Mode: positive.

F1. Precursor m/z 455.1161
127.0383 [87] [C6H7O3+]; 149.0205 [86] [C6H6NaO3+]; 164.9861 [26]; 182.9967 [33];
185.0410 [26] [C6H10NaO5+]; 201.0072 [29]; 267.0843 [38] [C11H16NaO6+]; 311.0732 [79] [C12H16NaO8+];
329.0841 [261] [C12H18NaO9+]; 330.0881 [43]; 353.0844 [30]; 393.1152 [86] [C17H22NaO9+ (CH2O3 lost)];
395.0955 [104] [C16H20NaO10+ (C2H4O2 lost)]; 455.1167 [999] [precursor]
ID: C18H24O12, [M+Na]+: Licoagroside B or an isomer (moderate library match). Cc1occc(=O)c1OC1OC(COC(=O)CC(C)(O)CC(=O)O)C(O)C(O)C1O. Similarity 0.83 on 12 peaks. Observed at 3.0 min.

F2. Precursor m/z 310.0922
117.0329 [187] [C8H5O+]; 130.0645 [56] [C9H8N+]; 145.0279 [847] [C9H5O2+]; 146.0317 [61];
148.0747 [41] [C9H10NO+]; 149.0595 [158] [C9H9O2+]; 176.0700 [87] [C10H10NO2+]; 177.0543 [999] [C10H9O3+];
178.0569 [104]
ID: Ion formula C14H16NO7+; adduct and structure open. Confidence 0.99. Observed at 3.1 min.

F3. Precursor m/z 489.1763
131.0494 [314] [C9H7O+]; 137.0592 [999] [C8H9O2+]; 138.0634 [110]; 147.0442 [403] [C9H7O2+];
161.0628 [246]; 173.0581 [206]; 249.0874 [94]; 251.1054 [103] [C17H15O2+];
259.0753 [144] [C18H11O2+]; 277.0864 [272] [C18H13O3+]; 279.0985 [177]; 297.1122 [344] [C18H17O4+];
298.1212 [103] [C18H18O4+•]; 309.1145 [132]
ID: Ion formula C25H29O10+; adduct and structure open. Confidence 1.00. Observed at 3.2 min.

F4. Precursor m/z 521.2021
103.0541 [92] [C8H7+]; 131.0487 [999] [C9H7O+]; 132.0521 [100]; 133.0643 [77] [C9H9O+];
137.0595 [49] [C8H9O2+]; 161.0592 [242] [C10H9O2+]; 163.0750 [245] [C10H11O2+]
ID: Ion formula C26H33O11+; adduct and structure open. Confidence 1.00. Observed at 3.3 min.

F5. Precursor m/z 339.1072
117.0326 [116] [C8H5O+]; 129.1021 [43]; 137.0602 [81] [C8H9O2+]; 145.0275 [716] [C9H5O2+];
147.0437 [42] [C9H7O2+]; 149.0613 [101]; 163.0390 [53] [C9H7O3+]; 177.0537 [999] [C10H9O3+];
178.0569 [102]
ID: Ion formula C16H19O8+; adduct and structure open. Confidence 0.99. Observed at 3.3 min.

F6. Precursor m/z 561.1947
175.0389 [22] [C10H7O3+]; 177.0559 [100]; 202.0605 [52] [C10H11NaO3+•]; 219.0603 [29];
351.1060 [95]; 352.1075 [28]; 365.1184 [92] [C16H22NaO8+]; 399.1404 [236] [C20H24NaO7+];
400.1507 [37]; 401.1486 [20]; 561.1948 [999] [precursor]
ID: C26H34NaO12+; most likely C26H34O12 as [M+Na]+. No structure assigned. Confidence 0.97. Observed at 3.3 min.
Candidates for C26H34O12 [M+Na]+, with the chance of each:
0.45 Citrusin A, COc1cc(C=CCO)ccc1OC(CO)C(O)c1ccc(OC2OC(CO)C(O)C(O)C2O)c(OC)c1
0.04 COc1cc(C(O)C(COC2OC(CO)C(O)C(O)C2O)Oc2ccc(C=CCO)cc2OC)ccc1O
0.03 COc1ccc(C=CCO)cc1OC(CO)C(O)c1ccc(OC2OC(CO)C(O)C(O)C2O)c(OC)c1
0.48 something else

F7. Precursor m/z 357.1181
117.0329 [85] [C8H5O+]; 145.0280 [587] [C9H5O2+]; 149.0589 [100] [C9H9O2+]; 177.0545 [999] [C10H9O3+];
178.0580 [101]
ID: C16H21O9+; most likely C16H20O9 as [M+H]+. No structure assigned. Confidence 0.99. Observed at 3.3 min.
Candidates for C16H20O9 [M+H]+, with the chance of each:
0.20 Feruloyl Hexoside, COc1cc(C=CC(=O)OC2OC(CO)C(O)C(O)C2O)ccc1O
0.08 HY-N2723, COc1cc(C=CC(=O)OCC2OC(O)C(O)C(O)C2O)ccc1O
0.72 something else

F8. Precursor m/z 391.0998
120.0808 [83]; 121.0277 [134] [C7H5O2+]; 136.0757 [57]; 143.0029 [61];
145.0275 [235] [C9H5O2+]; 176.0383 [50]; 177.0545 [454] [C10H9O3+]; 197.0418 [109] [C7H10NaO5+];
199.0363 [184] [C10H8NaO3+]; 215.0521 [317] [C7H12NaO6+]; 287.0462 [48]; 373.0847 [137];
391.1017 [999] [precursor]
ID: Level 4: C17H20O9 | [M+Na]+. Observed at 3.4 min.

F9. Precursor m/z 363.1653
109.0292 [64] [C6H5O2+]; 109.1018 [314] [C8H13+]; 137.0954 [999] [C9H13O+]; 138.0996 [88];
155.1074 [130] [C9H15O2+]; 165.0909 [295] [C10H13O2+]; 183.1026 [66] [C10H15O3+]
ID: Ion formula C16H27O9+; adduct and structure open. Confidence 0.98. Observed at 3.4 min.

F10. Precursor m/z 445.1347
145.0285 [292] [C9H5O2+]; 177.0543 [999] [C10H9O3+]; 178.0575 [108]
ID: C19H25O12+; most likely C19H24O12 as [M+H]+. No structure assigned. Confidence 0.99. Observed at 3.4 min.

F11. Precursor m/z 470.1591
103.0539 [90] [C8H7+]; 131.0488 [999] [C9H7O+]; 132.0516 [122]; 162.0226 [96] [C5H8NO3S+];
163.0743 [237] [C10H11O2+]; 179.0481 [189]; 233.0564 [86] [C11H9N2O4+]; 245.0594 [42];
308.0921 [116]
ID: C20H28N3O8S+; most likely C20H27N3O8S as [M+H]+. No structure assigned. Confidence 0.99. Observed at 3.5 min.
Candidates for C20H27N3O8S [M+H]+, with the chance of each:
0.23 COc1cc(C=CCSCC(NC(=O)CCC(N)C(=O)O)C(=O)NCC(=O)O)ccc1O
0.05 COc1cc(C=CCNC(CCC(=O)NC(CS)C(=O)NCC(=O)O)C(=O)O)ccc1O (in silico)
0.72 something else

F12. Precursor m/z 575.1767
131.0482 [101] [C9H7O+]; 137.0596 [999] [C8H9O2+]; 147.0435 [255] [C9H7O2+]; 161.0588 [194] [C10H9O2+];
162.0648 [94]; 173.0602 [136] [C11H9O2+]; 202.0836 [109]; 251.1098 [125];
259.0873 [78]; 277.0857 [242] [C18H13O3+]; 279.1012 [142] [C18H15O3+]; 297.1122 [533] [C18H17O4+];
298.1151 [112]; 309.1123 [329] [C19H17O4+]
ID: Ion formula C28H31O13+; adduct and structure open. Confidence 0.95. Observed at 3.6 min.

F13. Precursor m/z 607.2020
103.0533 [74] [C8H7+]; 131.0489 [999] [C9H7O+]; 132.0528 [101]; 133.0637 [87] [C9H9O+];
137.0596 [74] [C8H9O2+]; 161.0598 [259] [C10H9O2+]; 162.0648 [41]; 163.0750 [346] [C10H11O2+];
164.0785 [44]
ID: Ion formula C29H35O14+; adduct and structure open. Confidence 1.00. Observed at 3.6 min.

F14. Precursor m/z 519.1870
105.0698 [92] [C8H9+]; 131.0479 [174]; 133.0655 [231] [C9H9O+]; 151.0381 [502] [C8H7O3+];
153.0504 [42]; 161.0594 [999] [C10H9O2+]; 162.0633 [129]; 163.0762 [93] [C10H11O2+];
165.0542 [136] [C9H9O3+]; 187.0726 [53]; 195.0641 [75] [C10H11O4+]; 517.1352 [40]
ID: Ion formula C26H31O11+; adduct and structure open. Confidence 0.98. Observed at 3.7 min.

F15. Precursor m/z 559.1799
202.0595 [501] [C10H11NaO3+•]; 203.0637 [87]; 217.0453 [82]; 218.0541 [53];
363.1046 [80] [C16H20NaO8+]; 367.1158 [50]; 379.1066 [44]; 380.1042 [42];
397.1254 [999] [C20H22NaO7+]; 398.1294 [246]; 559.1795 [341] [precursor]
ID: C26H32NaO12+; most likely C26H32O12 as [M+Na]+. No structure assigned. Confidence 0.95. Observed at 3.7 min.
Candidates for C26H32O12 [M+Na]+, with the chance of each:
0.11 COc1cc(C=CCO)ccc1OC(CO)C(=O)c1ccc(OC2OC(CO)C(O)C(O)C2O)c(OC)c1 (in silico)
0.89 something else

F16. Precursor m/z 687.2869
127.0392 [49] [C6H7O3+]; 133.0644 [213] [C9H9O+]; 137.0586 [999] [C8H9O2+]; 138.0612 [107];
145.0547 [67]; 151.0773 [64]; 163.0749 [343] [C10H11O2+]; 164.0796 [65];
189.0883 [84]; 203.1090 [144]; 295.1316 [408] [C19H19O3+]; 296.1388 [115];
327.1586 [571] [C20H23O4+]; 328.1639 [108]
ID: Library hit: Secoisolariciresinol diglucoside; C32H46O16; [M+H]+; COc1cc(CC(COC2OC(CO)C(O)C(O)C2O)C(COC2OC(CO)C(O)C(O)C2O)Cc2ccc(O)c(OC)c2)ccc1O. No standard was run, so an isomer is possible. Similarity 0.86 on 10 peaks. Observed at 3.7 min.

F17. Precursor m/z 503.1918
137.0592 [999] [C8H9O2+]; 161.0587 [256] [C10H9O2+]; 175.0748 [320] [C11H11O2+]; 187.0754 [225] [C12H11O2+];
199.0749 [99] [C13H11O2+]; 247.0749 [96] [C17H11O2+]; 251.1057 [393] [C17H15O2+]; 279.1015 [330] [C18H15O3+];
280.1069 [103]; 291.1013 [174] [C19H15O3+]; 292.1058 [116]; 311.1283 [441] [C19H19O4+];
312.1320 [103]; 323.1271 [123] [C20H19O4+]
ID: Putatively Dehydrodiconiferyl alcohol 4-O-beta-D-glucopyranoside (C26H32O11, [M+H-H2O]+): COc1cc(C2Oc3c(OC)cc(C=CCO)cc3C2CO)ccc1OC1OC(CO)C(O)C(O)C1O Regioisomers cannot be ruled out by MS2. Observed at 3.7 min.

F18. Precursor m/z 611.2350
97.0284 [57] [C5H5O2+]; 127.0394 [139] [C6H7O3+]; 133.0650 [135] [C9H9O+]; 137.0593 [999] [C8H9O2+];
138.0626 [80]; 145.0497 [71] [C6H9O4+]; 151.0762 [76] [C9H11O2+]; 159.0284 [63] [C6H7O5+];
163.0750 [346] [C10H11O2+]; 164.0797 [63]; 189.0910 [63] [C12H13O2+]; 203.1057 [121] [C13H15O2+];
295.1339 [258] [C19H19O3+]; 327.1591 [231] [C20H23O4+]
ID: C29H39O14+; most likely C29H38O14 as [M+H]+. No structure assigned. Confidence 0.94. Observed at 3.9 min.
Candidates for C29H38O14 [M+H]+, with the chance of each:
0.18 COc1cc(CC(CO)C(COC2OC(COC(=O)CC(=O)O)C(O)C(O)C2O)Cc2ccc(O)c(OC)c2)ccc1O (in silico)
0.82 something else

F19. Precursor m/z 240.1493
91.0563 [64]; 93.0574 [155] [C6H7N+•]; 106.0651 [709] [C7H8N+ (*Nc1ccccc1C)]; 107.0695 [82];
108.0808 [525] [C7H10N+ (*Nc1ccccc1C)]; 109.0819 [50]; 116.0498 [400] [C8H6N+]; 117.0544 [80];
132.0685 [57]; 133.0763 [999] [C8H9N2+ (*C(=N)Nc1ccccc1C)]; 134.0597 [83]; 134.0772 [66];
223.1240 [274] [C15H15N2+ (NH3 lost)]; 240.1491 [684] [precursor]
ID: [M+H]+ of Ditolylguanidine (C15H17N3); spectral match. c1cccc(C)c1NC(=N)Nc1ccccc1C. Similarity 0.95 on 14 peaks. Observed at 3.9 min.

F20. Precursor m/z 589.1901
137.0589 [999] [C8H9O2+]; 138.0631 [95]; 161.0596 [200] [C10H9O2+]; 175.0751 [420] [C11H11O2+];
187.0746 [163] [C12H11O2+]; 199.0751 [106] [C13H11O2+]; 251.1059 [225] [C17H15O2+]; 279.1017 [381] [C18H15O3+];
280.1042 [95]; 291.1030 [266] [C19H15O3+]; 311.1274 [595] [C19H19O4+]; 312.1295 [114];
323.1277 [289] [C20H19O4+]; 324.1308 [82]
ID: Ion formula C29H33O13+; adduct and structure open. Confidence 0.99. Observed at 4.0 min.

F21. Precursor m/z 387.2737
178.1210 [239]; 205.1309 [999] [C10H18N2NaO+]; 206.1342 [119]
ID: Ion formula C20H36N4NaO2+; adduct and structure open. Confidence 0.98. Observed at 4.1 min.

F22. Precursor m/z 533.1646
145.0284 [160] [C9H5O2+]; 177.0543 [999] [C10H9O3+]; 178.0572 [122]; 321.0977 [82] [C16H17O7+];
339.1075 [53] [C16H19O8+]
ID: C26H29O12+; most likely C26H28O12 as [M+H]+. No structure assigned. Confidence 0.97. Observed at 4.3 min.

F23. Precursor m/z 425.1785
81.0705 [48] [C6H9+]; 245.0632 [148] [C8H14NaO7+]; 289.0527 [999] [C9H14NaO9+]; 290.0573 [109];
425.1784 [265] [precursor]
ID: C19H30NaO9+; most likely C19H30O9 as [M+Na]+. No structure assigned. Confidence 0.99. Observed at 4.8 min.
Candidates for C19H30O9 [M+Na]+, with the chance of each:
0.30 C=CC(C)(CCC=C(C)C)OC1OC(COC(=O)CC(=O)O)C(O)C(O)C1O
0.26 CC(C)=CCCC(C)=CCOC1OC(COC(=O)CC(=O)O)C(O)C(O)C1O
0.44 something else

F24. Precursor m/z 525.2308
203.0533 [37] [C6H12NaO6+]; 245.0623 [88] [C8H14NaO7+]; 259.1671 [40] [C15H24NaO2+]; 260.1663 [28];
271.0388 [35]; 277.1777 [111] [C15H26NaO3+]; 289.0537 [213]; 290.0602 [35];
439.2291 [160] [C21H36NaO8+ (C3H2O3 lost)]; 440.2341 [55]; 463.2312 [54] [C23H36NaO8+ (CH2O3 lost)]; 481.2427 [519] [C23H38NaO9+ (CO2 lost)];
482.2455 [179]; 525.2316 [999] [precursor]
ID: C24H38NaO11+; most likely C24H38O11 as [M+Na]+. No structure assigned. Confidence 0.97. Observed at 4.8 min.

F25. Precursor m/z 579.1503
175.0383 [165] [C10H7O3+]; 339.0824 [122]; 340.0578 [251] [C18H12O7+•]; 355.0816 [122] [C19H15O7+];
367.0809 [117] [C20H15O7+]; 368.0873 [172] [C20H16O7+•]; 469.1293 [111] [C28H21O7+]; 482.1011 [999] [C28H18O8+•];
483.1024 [304]; 497.1247 [149] [C29H21O8+ (CH6O4 lost)]; 525.1167 [313] [C30H21O9+ (3 H2O lost)]; 526.1205 [116];
543.1284 [761] [C30H23O10+ (2 H2O lost)]; 544.1317 [240]
ID: C30H27O12+; most likely C30H26O12 as [M+H]+. No structure assigned. Confidence 0.98. Observed at 4.9 min.
Candidates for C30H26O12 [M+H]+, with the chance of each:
0.15 COc1cc(O)c(C(=O)O)c(-c2c(C)cc(O)c(O)c2-c2c(O)c(O)cc(C)c2-c2cc(OC)cc(O)c2C(=O)O)c1
0.13 COc1cc(C=CC(=O)O)cc(C(=Cc2cc(OC)c(O)c(-c3cc(C=CC(=O)O)cc(OC)c3O)c2)C(=O)O)c1O
0.72 something else

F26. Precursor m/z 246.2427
70.0654 [30]; 88.0763 [49]; 102.0938 [53]; 106.0850 [74];
202.2183 [72]; 228.2317 [194] [C14H30NO+ (H2O lost)]; 246.2433 [999] [precursor]
ID: Ion formula C14H32NO2+; adduct and structure open. Confidence 1.00. Observed at 5.0 min.

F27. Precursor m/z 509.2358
227.0558 [77] [C10H11O6+]; 245.0625 [93] [C8H14NaO7+]; 271.0411 [64] [C9H12NaO8+]; 287.0329 [40];
289.0531 [271] [C9H14NaO9+]; 290.0579 [86]; 423.2310 [63]; 447.2369 [64] [C23H36NaO7+ (CH2O3 lost)];
465.2438 [200] [C23H38NaO8+ (CO2 lost)]; 466.2505 [102]; 491.2232 [177] [C24H36NaO9+ (H2O lost)]; 492.2303 [61] [C24H37NaO9+•];
507.2250 [75]; 509.2364 [999] [precursor]
ID: C24H38NaO10+; most likely C24H38O10 as [M+Na]+. No structure assigned. Confidence 0.95. Observed at 5.3 min.

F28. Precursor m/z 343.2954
95.0867 [55]; 137.0600 [132] [C8H9O2+]; 183.1756 [104]; 240.2323 [999] [C15H30NO+];
241.2389 [146]; 251.1040 [62]
ID: Ion formula C19H39N2O3+; adduct and structure open. Likely class: Carboxylic acids and derivatives. Confidence 1.00. Observed at 5.7 min.

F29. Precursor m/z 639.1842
103.0532 [58] [C8H7+]; 121.0274 [200] [C7H5O2+]; 131.0483 [999] [C9H7O+]; 132.0516 [111];
147.0447 [66] [C9H7O2+]; 161.0594 [368] [C10H9O2+]; 163.0751 [555] [C10H11O2+]; 164.0759 [54];
179.0693 [128] [C10H11O3+]; 185.0575 [132] [C10H10NaO2+]; 291.1013 [93] [C19H15O3+]; 501.1546 [127];
502.1542 [53]; 639.1794 [86] [precursor]
ID: C34H32NaO11+; most likely C34H32O11 as [M+Na]+. No structure assigned. Confidence 0.97. Observed at 5.8 min.
Candidates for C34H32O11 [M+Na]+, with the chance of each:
0.16 COc1cc(C(O)C(COC(=O)c2ccc(O)cc2)Oc2ccc(C=CCOC(=O)c3ccc(O)cc3)cc2OC)ccc1O (in silico)
0.08 COc1ccc(C(O)C(COC(=O)c2ccc(O)cc2)Oc2ccc(C=CCOC(=O)c3ccc(O)cc3)cc2OC)cc1O (in silico)
0.76 something else

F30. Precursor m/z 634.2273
121.0284 [999] [C7H5O2+]; 131.0488 [855] [C9H7O+]; 133.0634 [73]; 161.0584 [557];
162.0659 [91]; 163.0732 [293]; 179.0704 [102] [C10H11O3+]; 185.0555 [85];
199.0777 [138]; 291.1034 [243] [C22H13N+•]; 323.1289 [173] [C20H19O4+]; 429.1324 [524] [C26H21O6+];
430.1406 [146] [C26H22O6+•]; 461.1605 [160] [C27H25O7+]
ID: Ion formula C34H36NO11+; adduct and structure open. Confidence 1.00. Observed at 5.8 min.

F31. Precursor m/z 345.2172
148.0758 [100] [C9H10NO+]; 149.0828 [142] [C9H11NO+•]; 164.0944 [46] [C9H12N2O+•]; 172.0757 [33] [C11H10NO+];
174.0529 [41]; 175.0622 [177] [C10H9NO2+•]; 176.0666 [56]; 192.0903 [259] [C10H12N2O2+•];
193.0983 [51]; 284.2005 [79] [C19H26NO+ (CH3NO2 lost)]; 300.1938 [46] [C19H26NO2+ (CH3NO lost)]; 302.2080 [69];
328.1920 [168] [C20H26NO3+ (NH3 lost)]; 345.2155 [999] [precursor]
ID: Formula only (level 4): C20H28N2O3, [M+H]+. Observed at 6.0 min.

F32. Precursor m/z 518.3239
104.1064 [220] [C5H14NO+]; 124.9998 [60] [C2H6O4P+]; 137.0570 [76]; 184.0734 [999] [C5H15NO4P+];
291.1022 [77]; 335.2602 [40]; 337.2747 [72] [C21H37O3+]; 500.3199 [50];
518.3257 [283] [precursor]
ID: [M+H]+ of LPC 18:3, C26H48NO7P (rule-based lipid annotation). Observed at 6.5 min.

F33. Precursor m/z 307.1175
133.0643 [999] [C9H9O+]; 134.0684 [112]; 137.0592 [382] [C8H9O2+]; 149.0596 [243] [C9H9O2+];
151.0754 [118] [C9H11O2+]; 161.0582 [210]; 165.0531 [129]; 176.0467 [258] [C10H8O3+•];
177.0544 [239] [C10H9O3+]; 179.0702 [177] [C10H11O3+]; 189.0912 [210] [C12H13O2+]; 191.0711 [392] [C11H11O3+];
207.0640 [218] [C11H11O4+]; 209.0778 [146]
ID: Ion formula C16H19O6+; adduct and structure open. Confidence 0.98. Observed at 6.9 min.

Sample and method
Source given for the study: food metagenome
Instrument: maXis
Preparation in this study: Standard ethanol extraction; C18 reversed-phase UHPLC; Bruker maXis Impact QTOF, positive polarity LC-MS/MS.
Extract: ethanol
Material: purple carrot
Method: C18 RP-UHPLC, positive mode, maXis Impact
Dataset: GFOP - Food - Plate20 fruit/veg
MassIVE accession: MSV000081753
